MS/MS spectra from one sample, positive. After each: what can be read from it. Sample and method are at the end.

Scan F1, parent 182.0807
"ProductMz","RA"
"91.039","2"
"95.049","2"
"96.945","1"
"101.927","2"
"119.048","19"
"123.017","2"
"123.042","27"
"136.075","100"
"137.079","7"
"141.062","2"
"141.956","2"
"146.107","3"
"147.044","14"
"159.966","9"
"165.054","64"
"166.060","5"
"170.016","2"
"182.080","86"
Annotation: [M+H]+, C9H11NO3, NC(Cc1ccc(O)cc1)C(=O)O, Tyrosine [level 2] A positional isomer or stereoisomer could give the same spectrum. Class: Organic acids and derivatives > Carboxylic acids and derivatives. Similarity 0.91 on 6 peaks. Eluted at 21 s.
Annotated peaks: 182.080 C9H12NO3+ (precursor); 165.054 C9H9O3+ loss of NH3; 147.044 C9H7O2+ loss of H2O + NH3; 136.075 C8H10NO+ loss of CH2O2; 119.048 C8H7O+ loss of CH5NO2; 95.049 C6H7O+ loss of C3H5NO2

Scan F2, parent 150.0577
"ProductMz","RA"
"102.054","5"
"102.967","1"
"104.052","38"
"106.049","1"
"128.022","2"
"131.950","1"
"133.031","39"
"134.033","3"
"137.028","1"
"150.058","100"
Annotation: [M+H]+ of C5H11NO2S: Methionine, CSCCC(N)C(=O)O. Likely class: Carboxylic acids and derivatives. Estimated probability 0.91. Eluted at 22 s.
Annotated peaks: 150.058 C5H12NO2S+ (precursor); 133.031 C5H9O2S+ loss of NH3; 104.052 C4H10NS+ loss of CH2O2; 102.054 C4H8NO2+ loss of CH4S
Possible structures for C5H11NO2S [M+H]+ (probability): Methionine, CSCCC(N)C(=O)O: 0.91; not listed: 0.09

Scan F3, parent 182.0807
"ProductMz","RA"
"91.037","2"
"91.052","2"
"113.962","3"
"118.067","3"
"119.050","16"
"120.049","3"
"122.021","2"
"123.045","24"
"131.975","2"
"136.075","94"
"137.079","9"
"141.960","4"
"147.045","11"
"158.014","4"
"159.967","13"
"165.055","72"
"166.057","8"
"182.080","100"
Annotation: [M+H]+ of Tyrosine (C9H11NO3); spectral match. NC(Cc1ccc(O)cc1)C(=O)O. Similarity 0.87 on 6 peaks. Eluted at 22 s.
Annotated peaks: 182.080 C9H12NO3+ (precursor); 165.055 C9H9O3+ loss of NH3; 147.045 C9H7O2+ loss of H2O + NH3; 136.075 C8H10NO+ loss of CH2O2; 123.045 C7H7O2+ loss of C2H5NO; 119.050 C8H7O+ loss of CH5NO2

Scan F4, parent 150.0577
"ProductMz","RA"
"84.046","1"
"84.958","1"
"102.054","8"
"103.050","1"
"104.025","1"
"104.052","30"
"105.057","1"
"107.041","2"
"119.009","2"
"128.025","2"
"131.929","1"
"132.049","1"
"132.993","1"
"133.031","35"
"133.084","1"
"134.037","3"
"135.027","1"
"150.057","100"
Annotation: [M+H]+ of C5H11NO2S: Methionine, CSCCC(N)C(=O)O. Likely class: Carboxylic acids and derivatives. Estimated probability 0.90. Eluted at 23 s.
Annotated peaks: 150.057 C5H12NO2S+ (precursor); 133.031 C5H9O2S+ loss of NH3; 104.052 C4H10NS+ loss of CH2O2; 102.054 C4H8NO2+ loss of CH4S
Possible structures for C5H11NO2S [M+H]+ (probability): Methionine, CSCCC(N)C(=O)O: 0.90; not listed: 0.10

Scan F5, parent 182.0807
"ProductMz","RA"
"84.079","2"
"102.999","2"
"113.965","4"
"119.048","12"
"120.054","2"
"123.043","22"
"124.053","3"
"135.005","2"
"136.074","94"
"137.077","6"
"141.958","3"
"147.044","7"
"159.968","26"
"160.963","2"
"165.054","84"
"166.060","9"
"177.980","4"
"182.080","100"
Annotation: [M+H]+ of C9H11NO3. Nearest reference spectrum Tyrosine, C(c1ccc(O)cc1)C(N)C(=O)O; the fit is partial, so an isomer is as likely. (Organic acids and derivatives > Carboxylic acids and derivatives). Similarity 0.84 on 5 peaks. Eluted at 23 s.
Annotated peaks: 182.080 C9H12NO3+ (precursor); 165.054 C9H9O3+ loss of NH3; 147.044 C9H7O2+ loss of H2O + NH3; 136.074 C8H10NO+ loss of CH2O2; 123.043 C7H7O2+ loss of C2H5NO; 119.048 C8H7O+ loss of CH5NO2

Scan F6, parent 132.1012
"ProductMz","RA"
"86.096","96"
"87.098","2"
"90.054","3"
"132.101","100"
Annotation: Likely formula C6H13NO2 ([M+H]+, ion C6H14NO2+). Likely class: Carboxylic acids and derivatives. Estimated probability 0.99. Eluted at 26 s.
Annotated peaks: 132.101 C6H14NO2+ (precursor); 86.096 C5H12N+ loss of CH2O2
Possible structures for C6H13NO2 [M+H]+ (probability): 2-(propylamino)propanoic acid, CCCNC(C)C(=O)O: 0.08; Leucine, CC(C)CC(N)C(=O)O: 0.08; not listed: 0.84

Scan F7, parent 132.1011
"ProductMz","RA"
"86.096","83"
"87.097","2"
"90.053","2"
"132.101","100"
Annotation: Likely formula C6H13NO2 ([M+H]+, ion C6H14NO2+). Likely class: Carboxylic acids and derivatives. Estimated probability 0.99. Eluted at 27 s.
Annotated peaks: 132.101 C6H14NO2+ (precursor); 86.096 C5H12N+ loss of CH2O2
Possible structures for C6H13NO2 [M+H]+ (probability): 2-(propylamino)propanoic acid, CCCNC(C)C(=O)O: 0.08; Leucine, CC(C)CC(N)C(=O)O: 0.08; not listed: 0.84

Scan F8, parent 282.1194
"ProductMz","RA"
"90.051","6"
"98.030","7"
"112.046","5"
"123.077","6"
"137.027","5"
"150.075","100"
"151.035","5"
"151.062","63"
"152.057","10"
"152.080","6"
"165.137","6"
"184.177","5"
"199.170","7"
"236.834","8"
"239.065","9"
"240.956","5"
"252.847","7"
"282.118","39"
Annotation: The ion is C11H16N5O4+. Likely class: Purine nucleosides. Estimated probability 0.93. Eluted at 100 s.
Annotated peaks: 282.118 C11H16N5O4+ (precursor); 152.057 C5H6N5O+; 151.062 C6H7N4O+; 150.075 C5H12NO4+; 123.077 C3H11N2O3+

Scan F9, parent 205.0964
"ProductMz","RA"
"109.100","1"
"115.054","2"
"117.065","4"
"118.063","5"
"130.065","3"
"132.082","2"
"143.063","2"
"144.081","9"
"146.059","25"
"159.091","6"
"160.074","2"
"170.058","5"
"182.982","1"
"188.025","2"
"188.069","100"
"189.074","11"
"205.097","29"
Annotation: Tryptophan, C11H12N2O2, [M+H]+, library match (level 2). SMILES NC(Cc1c[nH]c2ccccc12)C(=O)O Ambiguous: O=C(O)CNCc1c[nH]c2ccccc12 fits too. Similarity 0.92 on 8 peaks. Eluted at 108 s.
Annotated peaks: 205.097 C11H13N2O2+ (precursor); 188.069 C11H10NO2+ loss of NH3; 159.091 C10H11N2+ loss of CH2O2; 146.059 C9H8NO+ loss of C2H5NO; 144.081 C10H10N+ loss of CH3NO2; 132.082 C9H10N+ loss of C2H3NO2

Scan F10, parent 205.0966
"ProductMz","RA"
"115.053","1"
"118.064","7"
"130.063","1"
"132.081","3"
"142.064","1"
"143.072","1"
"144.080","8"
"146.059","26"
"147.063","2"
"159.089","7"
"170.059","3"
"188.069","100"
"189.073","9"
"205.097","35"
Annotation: [M+H]+, C11H12N2O2, c1ccc2[nH]cc(CC(N)C(=O)O)c2c1, Tryptophan [level 2] The isomer O=C(O)CNCc1c[nH]c2ccccc12 fits about as well. Belongs to Indoles and derivatives. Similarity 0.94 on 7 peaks. Eluted at 110 s.
Annotated peaks: 205.097 C11H13N2O2+ (precursor); 188.069 C11H10NO2+ loss of NH3; 170.059 C11H8NO+ loss of H2O + NH3; 146.059 C9H8NO+ loss of C2H5NO; 144.080 C10H10N+ loss of CH3NO2; 132.081 C9H10N+ loss of C2H3NO2; 118.064 C8H8N+ loss of C3H5NO2

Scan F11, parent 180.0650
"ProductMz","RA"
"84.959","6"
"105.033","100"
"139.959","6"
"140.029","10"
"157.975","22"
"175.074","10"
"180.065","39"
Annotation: The ion is C9H10NO3+. Estimated probability 0.98. Eluted at 122 s.
Annotated peaks: 180.065 C9H10NO3+ (precursor); 105.033 C7H5O+ loss of C2H5NO2

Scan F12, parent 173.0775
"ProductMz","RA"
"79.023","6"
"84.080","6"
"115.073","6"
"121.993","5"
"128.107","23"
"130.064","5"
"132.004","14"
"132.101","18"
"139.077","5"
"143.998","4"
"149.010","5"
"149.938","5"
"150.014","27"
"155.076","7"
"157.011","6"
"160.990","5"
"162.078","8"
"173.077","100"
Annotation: Unassigned. Eluted at 130 s.

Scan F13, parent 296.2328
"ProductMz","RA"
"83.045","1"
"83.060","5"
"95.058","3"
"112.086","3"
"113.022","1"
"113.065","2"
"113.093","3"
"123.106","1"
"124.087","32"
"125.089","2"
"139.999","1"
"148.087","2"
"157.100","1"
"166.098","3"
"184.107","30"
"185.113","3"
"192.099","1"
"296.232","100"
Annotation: Likely formula C16H29N3O2 ([M+H]+, ion C16H30N3O2+). Estimated probability 0.94. Eluted at 142 s.
Annotated peaks: 296.232 C16H30N3O2+ (precursor); 184.107 C8H14N3O2+; 166.098 C8H12N3O+; 148.087 C8H10N3+; 124.087 C6H10N3+; 112.086 C5H10N3+; 83.060 C4H7N2+

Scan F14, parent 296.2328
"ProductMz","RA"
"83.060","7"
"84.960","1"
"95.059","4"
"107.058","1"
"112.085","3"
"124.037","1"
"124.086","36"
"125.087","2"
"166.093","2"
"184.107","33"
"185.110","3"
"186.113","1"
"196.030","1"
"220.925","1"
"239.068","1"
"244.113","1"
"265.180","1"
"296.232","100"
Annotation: Likely formula C16H29N3O2 ([M+H]+, ion C16H30N3O2+). Estimated probability 0.97. Eluted at 143 s.
Annotated peaks: 296.232 C16H30N3O2+ (precursor); 184.107 C8H14N3O2+; 124.086 C6H10N3+; 95.059 C5H7N2+; 83.060 C4H7N2+

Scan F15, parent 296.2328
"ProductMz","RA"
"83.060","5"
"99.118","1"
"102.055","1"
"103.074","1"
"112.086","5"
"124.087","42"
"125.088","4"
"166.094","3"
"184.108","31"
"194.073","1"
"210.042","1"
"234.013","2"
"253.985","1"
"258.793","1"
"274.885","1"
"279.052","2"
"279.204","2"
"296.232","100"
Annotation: Likely formula C16H29N3O2 ([M+H]+, ion C16H30N3O2+). Estimated probability 0.95. Eluted at 146 s.
Annotated peaks: 296.232 C16H30N3O2+ (precursor); 184.108 C8H14N3O2+; 124.087 C6H10N3+; 112.086 C5H10N3+; 83.060 C4H7N2+

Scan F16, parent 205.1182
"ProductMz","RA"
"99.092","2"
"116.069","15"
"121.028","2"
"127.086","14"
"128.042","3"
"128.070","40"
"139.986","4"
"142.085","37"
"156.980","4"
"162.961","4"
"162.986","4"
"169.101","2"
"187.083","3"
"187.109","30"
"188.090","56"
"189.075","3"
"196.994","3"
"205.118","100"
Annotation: Likely formula C8H16N2O4 ([M+H]+, ion C8H17N2O4+). Estimated probability 0.97. Eluted at 147 s.
Annotated peaks: 205.118 C8H17N2O4+ (precursor); 188.090 C8H14NO4+ loss of NH3; 187.109 C8H15N2O3+ loss of H2O; 142.085 C7H12NO2+ loss of CH5NO2; 128.070 C6H10NO2+ loss of C2H7NO2; 127.086 C6H11N2O+ loss of C2H6O3; 99.092 C5H11N2+
Possible structures for C8H16N2O4 [M+H]+ (probability): 5-amino-2-(2-carboxyethylamino)pentanoic acid, NCCCC(NCCC(=O)O)C(=O)O: 0.43; 2-amino-5-(2-carboxyethylamino)pentanoic acid, NC(CCCNCCC(=O)O)C(=O)O: 0.09; NCCCNC(CCC(=O)O)C(=O)O: 0.07; Octopinic acid, CC(NC(CCCN)C(=O)O)C(=O)O: 0.03; not listed: 0.38

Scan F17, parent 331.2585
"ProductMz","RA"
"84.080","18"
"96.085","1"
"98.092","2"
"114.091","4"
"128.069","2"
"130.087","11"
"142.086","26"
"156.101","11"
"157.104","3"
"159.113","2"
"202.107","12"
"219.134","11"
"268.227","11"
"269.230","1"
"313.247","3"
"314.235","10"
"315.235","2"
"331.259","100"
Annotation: Likely formula C17H34N2O4 ([M+H]+, ion C17H35N2O4+). Likely class: Carboxylic acids and derivatives. Estimated probability 0.98. Eluted at 148 s.
Annotated peaks: 331.259 C17H35N2O4+ (precursor); 313.247 C17H33N2O3+ loss of H2O; 268.227 C16H30NO2+ loss of CH5NO2; 219.134 C9H19N2O4+; 202.107 C9H16NO4+; 159.113 C7H15N2O2+; 156.101 C8H14NO2+; 142.086 C7H12NO2+; 130.087 C6H12NO2+; 128.069 C6H10NO2+; 114.091 C6H12NO+; 84.080 C5H10N+

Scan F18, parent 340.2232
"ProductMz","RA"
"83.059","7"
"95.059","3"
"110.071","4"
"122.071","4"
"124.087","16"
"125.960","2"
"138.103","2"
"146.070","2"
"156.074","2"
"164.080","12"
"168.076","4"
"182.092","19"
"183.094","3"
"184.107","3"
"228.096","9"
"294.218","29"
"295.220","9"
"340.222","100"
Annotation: Likely formula C17H29N3O4 ([M+H]+, ion C17H30N3O4+). Estimated probability 0.95. Eluted at 148 s.
Annotated peaks: 340.222 C17H30N3O4+ (precursor); 294.218 C16H28N3O2+ loss of CH2O2; 228.096 C9H14N3O4+; 184.107 C8H14N3O2+; 182.092 C8H12N3O2+; 168.076 C7H10N3O2+; 146.070 C8H8N3+; 138.103 C7H12N3+; 124.087 C6H10N3+; 122.071 C6H8N3+; 110.071 C5H8N3+; 95.059 C5H7N2+
Possible structures for C17H29N3O4 [M+H]+ (probability): CCCCCCCCOC(=O)CCNC(Cc1cnc[nH]1)C(=O)O (in silico): 0.20; not listed: 0.80

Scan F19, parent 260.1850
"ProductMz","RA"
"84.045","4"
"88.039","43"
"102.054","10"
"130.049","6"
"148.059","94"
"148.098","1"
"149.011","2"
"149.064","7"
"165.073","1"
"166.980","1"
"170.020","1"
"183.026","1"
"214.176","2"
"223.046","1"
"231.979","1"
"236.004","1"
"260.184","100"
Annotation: The ion is C13H26NO4+. Likely class: Carboxylic acids and derivatives. Estimated probability 1.00. Eluted at 162 s.
Annotated peaks: 260.184 C13H26NO4+ (precursor); 148.059 C5H10NO4+; 130.049 C5H8NO3+; 102.054 C4H8NO2+; 88.039 C3H6NO2+

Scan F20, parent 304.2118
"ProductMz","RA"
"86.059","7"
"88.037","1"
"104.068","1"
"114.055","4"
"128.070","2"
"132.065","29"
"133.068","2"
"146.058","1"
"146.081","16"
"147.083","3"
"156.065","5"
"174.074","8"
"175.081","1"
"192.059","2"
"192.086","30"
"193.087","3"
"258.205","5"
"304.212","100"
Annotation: Likely formula C15H29NO5 ([M+H]+, ion C15H30NO5+). Likely class: Carboxylic acids and derivatives. Estimated probability 0.99. Eluted at 162 s.
Annotated peaks: 304.212 C15H30NO5+ (precursor); 258.205 C14H28NO3+ loss of CH2O2; 192.086 C7H14NO5+; 174.074 C7H12NO4+; 156.065 C7H10NO3+; 146.081 C6H12NO3+; 132.065 C5H10NO3+; 128.070 C6H10NO2+; 114.055 C5H8NO2+; 86.059 C4H8NO+

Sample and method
Source: Mus musculus
Mass spectrometer: maXis
Data set: CalTech murine model autism study
Keywords: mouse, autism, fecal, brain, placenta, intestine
